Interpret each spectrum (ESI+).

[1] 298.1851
strong (>30%): 103.0384 [C4H7O3+] 121.0851 [C5H13O3+] 131.0698 [C6H11O3+] 133.0853 [C6H13O3+] 184.1324 [C10H18NO2+] 207.1216 [C9H19O5+ (C3H9NO2 lost)] 235.1165 [C10H19O6+ (C2H9NO lost)] 253.1269 [C10H21O7+ (C2H7N lost)]
medium (5-30%): 87.0437 [C4H7O2+] 89.0591 [C4H9O2+] 147.0641 [C6H11O4+] 151.0959 [C6H15O4+] 280.0832 280.1544
Annotation: The ion is C12H28NO7+. Confidence 0.96. RT = 132 s

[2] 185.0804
strong (>30%): 125.0591 [C7H9O2+ (C2H4O2 lost)] 139.0747 [C8H11O2+ (CH2O2 lost)] 167.0697 [C9H11O3+ (H2O lost)] 185.0806 [C9H13O4+ precursor]
medium (5-30%): 95.0486 [C6H7O+ (C3H6O3 lost)] 97.0645 [C6H9O+ (C3H4O3 lost)] 111.0439 [C6H7O2+ (C3H6O2 lost)] 121.0648 [C8H9O+ (CH2O2 + H2O lost)] 127.0389 [C6H7O3+ (C3H6O lost)] 141.0541 [C7H9O3+ (C2H4O lost)] 143.0702 [C7H11O3+ (C2H2O lost)] 149.0589 [C9H9O2+ (2 H2O lost)] 157.0643 157.1008
Annotation: The ion is C9H13O4+. Confidence 0.99. RT = 141 s

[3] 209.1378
strong (>30%): 89.0592 [C4H9O2+] 103.0749 [C5H11O2+] 133.0855 [C6H13O3+ (C3H8O2 lost)]
medium (5-30%): 59.0488 [C3H7O+] 147.1012 [C7H15O3+ (C2H6O2 lost)] 149.0593 149.0954 163.0750 167.0695 181.0851 191.0697 209.1409
weak (<5%): 135.0800 165.1117 [C7H17O4+ (C2H4O lost)]
Annotation: The ion is C9H21O5+. Class: Organooxygen compounds. Confidence 1.00. RT = 149 s

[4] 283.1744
strong (>30%): 89.0592 [C4H9O2+] 133.0855 [C6H13O3+]
medium (5-30%): 107.0697 177.1118 [C8H17O4+] 283.1786
weak (<5%): 151.0959 [C6H15O4+] 239.1489 [C10H23O6+ (C2H4O lost)] 265.1039
Annotation: [M+H]+, C12H26O7, OCCOCCOCCOCCOCCOCCO, Hexaethylene glycol [level 2]. (Organic oxygen compounds / Organooxygen compounds). RT = 153 s

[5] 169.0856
strong (>30%): 127.0749 [C7H11O2+ (C2H2O lost)] 169.0856 [C9H13O3+ precursor]
medium (5-30%): 109.0643 [C7H9O+ (C2H4O2 lost)] 123.0800 [C8H11O+ (CH2O2 lost)] 141.0905 [C8H13O2+ (CO lost)] 151.0749 [C9H11O2+ (H2O lost)]
weak (<5%): 99.0435 [C5H7O2+ (C4H6O lost)] 155.0336
Annotation: C9H13O3+; most likely C9H12O3 as [M+H]+. No structure assigned. Confidence 0.92. RT = 154 s.
Chance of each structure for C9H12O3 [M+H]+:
- 3-methyl-4,7-dioxooct-2-enal, CC(=O)CCC(=O)C(C)=CC=O, p=0.06
- 3-acetyl-4-methylhex-3-ene-2,5-dione, CC(=O)C(C)=C(C(C)=O)C(C)=O, p=0.05
- 4-acetylhept-3-ene-2,6-dione, CC(=O)C=C(CC(C)=O)C(C)=O, p=0.04
- CC(=O)C1=C(C)OC2OCCC12, p=0.04
- something else, p=0.81

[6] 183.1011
strong (>30%): 183.1020 [C10H15O3+ precursor]
medium (5-30%): 95.0850 [C7H11+ (C3H4O3 lost)] 99.0435 [C5H7O2+ (C5H8O lost)] 119.0848 [C9H11+ (CH2O2 + H2O lost)] 123.0799 [C8H11O+ (C2H4O2 lost)] 125.0594 [C7H9O2+ (C3H6O lost)] 127.0749 [C7H11O2+ (C3H4O lost)] 137.0956 [C9H13O+ (CH2O2 lost)] 141.0904 [C8H13O2+ (C2H2O lost)] 155.1062 [C9H15O2+ (CO lost)] 165.0905 [C10H13O2+ (H2O lost)]
weak (<5%): 105.0332 [C7H5O+ (C3H10O2 lost)] 137.0594 [C8H9O2+ (C2H6O lost)] 165.0544
Annotation: The ion is C10H15O3+. Confidence 1.00. RT = 163 s

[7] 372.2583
strong (>30%): 89.0592 [C4H9O2+] 133.0855 [C6H13O3+] 327.2004 [C14H31O8+ (C2H7N lost)]
medium (5-30%): 107.0701 [C4H11O3+] 177.1116 [C8H17O4+] 239.1482 [C10H23O6+] 283.1741 [C12H27O7+ (C4H11NO lost)]
Annotation: C16H38NO8+; most likely C16H34O8 as [M+NH4]+. No structure assigned. Class: Organooxygen compounds. Confidence 0.95. RT = 172 s.
Chance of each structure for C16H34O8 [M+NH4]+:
- CCOCCOCCOCCOCCOCCOCCOCCO, p=0.20
- something else, p=0.80

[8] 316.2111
strong (>30%): 102.0909 [C5H12NO+] 316.2113 [C16H30NO5+ precursor]
medium (5-30%): 123.1163 [C9H15+]
weak (<5%): 128.1063 [C7H14NO+] 184.1687 [C11H22NO+]
Annotation: C16H30NO5+; most likely C16H29NO5 as [M+H]+. No structure assigned. Class: Fatty Acyls. Confidence 0.89. RT = 172 s.
Chance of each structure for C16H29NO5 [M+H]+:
- COC(=O)CCC(=O)OCCN1C(C)(C)CC(O)CC1(C)C, p=0.11
- CC1(C)CC(OC(=O)CCCC(=O)O)CC(C)(C)N1CCO (in silico), p=0.03
- COC(=O)CCC(=O)OC1CC(C)(C)N(CCO)C(C)(C)C1 (in silico), p=0.03
- something else, p=0.83

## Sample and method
Source given for the study: environmental samples
Instrument: LTQ Orbitrap Elite
Material: sea spray aerosol on filter
Dataset: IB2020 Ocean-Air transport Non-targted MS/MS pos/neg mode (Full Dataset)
